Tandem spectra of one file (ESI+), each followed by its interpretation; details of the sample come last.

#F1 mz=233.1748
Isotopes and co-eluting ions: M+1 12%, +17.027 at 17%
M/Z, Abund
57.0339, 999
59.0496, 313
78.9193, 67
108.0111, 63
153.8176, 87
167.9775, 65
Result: The ion is C12H25O4+. Eluted at 4.0 min. Energy setting: 35.
Structure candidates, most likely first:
  5% Tetrapropylene glycol, CC(O)COC(C)COC(C)COC(C)CO as [M+H-H2O]+
  5% CC=COC(C)COCC(C)OCC(C)O as [M+H]+ (in silico)
  3% 3-[3-(3-prop-2-enoxypropoxy)propoxy]propan-1-ol, C=CCOCCCOCCCOCCCO as [M+H]+
  87% other
Annotated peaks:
  m/z 57.0339 C3H5O+ loss of C9H20O3
  m/z 59.0496 C3H7O+ loss of C9H18O3

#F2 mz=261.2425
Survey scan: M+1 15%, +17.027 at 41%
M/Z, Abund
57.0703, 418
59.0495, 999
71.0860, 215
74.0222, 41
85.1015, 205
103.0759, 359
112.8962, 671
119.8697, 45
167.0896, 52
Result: C15H33O3+; most likely C15H32O3 as [M+H]+. No structure assigned. Eluted at 4.0 min. Energy setting: 35.
Structure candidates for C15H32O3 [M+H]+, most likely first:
  45% 1-[2-(2-methoxyethoxy)ethoxy]decane, CCCCCCCCCCOCCOCCOC
  55% other
Annotated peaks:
  m/z 57.0703 C4H9+
  m/z 59.0495 C3H7O+
  m/z 71.0860 C5H11+ loss of C10H22O3
  m/z 85.1015 C6H13+ loss of C9H20O3
  m/z 103.0759 C5H11O2+ loss of C10H22O

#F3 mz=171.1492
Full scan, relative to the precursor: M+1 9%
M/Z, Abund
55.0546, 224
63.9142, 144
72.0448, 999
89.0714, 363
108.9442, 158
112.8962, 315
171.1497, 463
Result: C9H19N2O+; most likely C9H18N2O as [M+H]+. No structure assigned. Eluted at 4.0 min. Energy setting: 35.
Structure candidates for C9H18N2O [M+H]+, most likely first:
  19% 3-Cyclohexyl-1,1-dimethylurea, CN(C)C(=O)NC1CCCCC1
  81% other
Annotated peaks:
  m/z 55.0546 C4H7+ loss of C5H12N2O
  m/z 72.0448 C3H6NO+ loss of C6H13N
  m/z 89.0714 C3H9N2O+ loss of C6H10
  m/z 171.1497 C9H19N2O+ (precursor)

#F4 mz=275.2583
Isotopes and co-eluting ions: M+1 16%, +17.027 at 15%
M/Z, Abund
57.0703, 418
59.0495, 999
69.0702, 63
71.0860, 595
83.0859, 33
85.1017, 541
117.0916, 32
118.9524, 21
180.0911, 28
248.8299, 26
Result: C16H35O3+; most likely C16H34O3 as [M+H]+. No structure assigned. Eluted at 4.0 min. Energy setting: 35.
Structure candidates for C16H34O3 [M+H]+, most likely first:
  11% 1-(1-decoxypropan-2-yloxy)propan-2-ol, CCCCCCCCCCOCC(C)OCC(C)O
  8% CC(C)CCCC(C)CCOCC(C)OCC(C)O (in silico)
  81% other
Annotated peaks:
  m/z 57.0703 C4H9+
  m/z 59.0495 C3H7O+
  m/z 69.0702 C5H9+
  m/z 71.0860 C5H11+
  m/z 85.1017 C6H13+ loss of C10H22O3

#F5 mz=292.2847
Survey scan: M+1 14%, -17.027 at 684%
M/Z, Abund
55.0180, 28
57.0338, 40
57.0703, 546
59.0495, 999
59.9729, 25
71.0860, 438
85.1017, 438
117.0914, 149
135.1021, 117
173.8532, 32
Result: C16H38NO3+; most likely C16H34O3 as [M+NH4]+. No structure assigned. Eluted at 4.0 min. Energy setting: 35.
Annotated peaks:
  m/z 57.0703 C4H9+
  m/z 59.0495 C3H7O+
  m/z 71.0860 C5H11+
  m/z 85.1017 C6H13+
  m/z 117.0914 C6H13O2+ loss of C10H25NO
  m/z 135.1021 C6H15O3+ loss of C10H23N

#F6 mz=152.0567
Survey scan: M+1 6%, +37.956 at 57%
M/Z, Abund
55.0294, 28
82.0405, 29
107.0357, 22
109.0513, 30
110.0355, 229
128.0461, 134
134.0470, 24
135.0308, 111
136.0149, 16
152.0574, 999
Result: Putatively guanine (C5H5N5O, [M+H]+): Nc1nc2nc[nH]c2c(=O)[nH]1. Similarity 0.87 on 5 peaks. Eluted at 4.0 min. Energy setting: 35.
Annotated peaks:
  m/z 109.0513 C4H5N4+ loss of HNCO
  m/z 110.0355 C4H4N3O+ loss of CH2N2
  m/z 134.0470 C5H4N5+ loss of H2O
  m/z 135.0308 C5H3N4O+ loss of NH3
  m/z 152.0574 C5H6N5O+ (precursor)

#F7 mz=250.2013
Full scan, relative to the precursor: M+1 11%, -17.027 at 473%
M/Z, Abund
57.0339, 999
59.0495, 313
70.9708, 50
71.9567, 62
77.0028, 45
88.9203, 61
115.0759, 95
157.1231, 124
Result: Ion formula probably C12H28NO4+. Eluted at 4.0 min. Energy setting: 35.
Annotated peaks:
  m/z 57.0339 C3H5O+ loss of C9H23NO3
  m/z 59.0495 C3H7O+ loss of C9H21NO3
  m/z 115.0759 C6H11O2+ loss of C6H17NO2
  m/z 157.1231 C9H17O2+ loss of C3H11NO2

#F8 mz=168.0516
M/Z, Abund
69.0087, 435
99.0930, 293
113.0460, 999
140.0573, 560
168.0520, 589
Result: C5H6N5O2+; most likely C5H5N5O2 as [M+H]+. No structure assigned. Eluted at 4.0 min. Energy setting: 35.
Structure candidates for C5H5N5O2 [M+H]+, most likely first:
  37% Nc1c(=O)ncn2c(=O)[nH][nH]c12
  10% 8-Hydroxy-guanine, Nc1nc(=O)c2[nH]c(=O)[nH]c2[nH]1
  3% Cc1nnc2[nH]c(=O)c(=O)[nH]n12
  50% other
Annotated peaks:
  m/z 69.0087 C2HN2O+ loss of C3H5N3O
  m/z 168.0520 C5H6N5O2+ (precursor)

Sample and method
Species: Vibrio cholerae
Acquired on: Thermo Fusion Orbitrap
Material: bacterial cells
Strain: N16961 background
Method: hilic pos
Run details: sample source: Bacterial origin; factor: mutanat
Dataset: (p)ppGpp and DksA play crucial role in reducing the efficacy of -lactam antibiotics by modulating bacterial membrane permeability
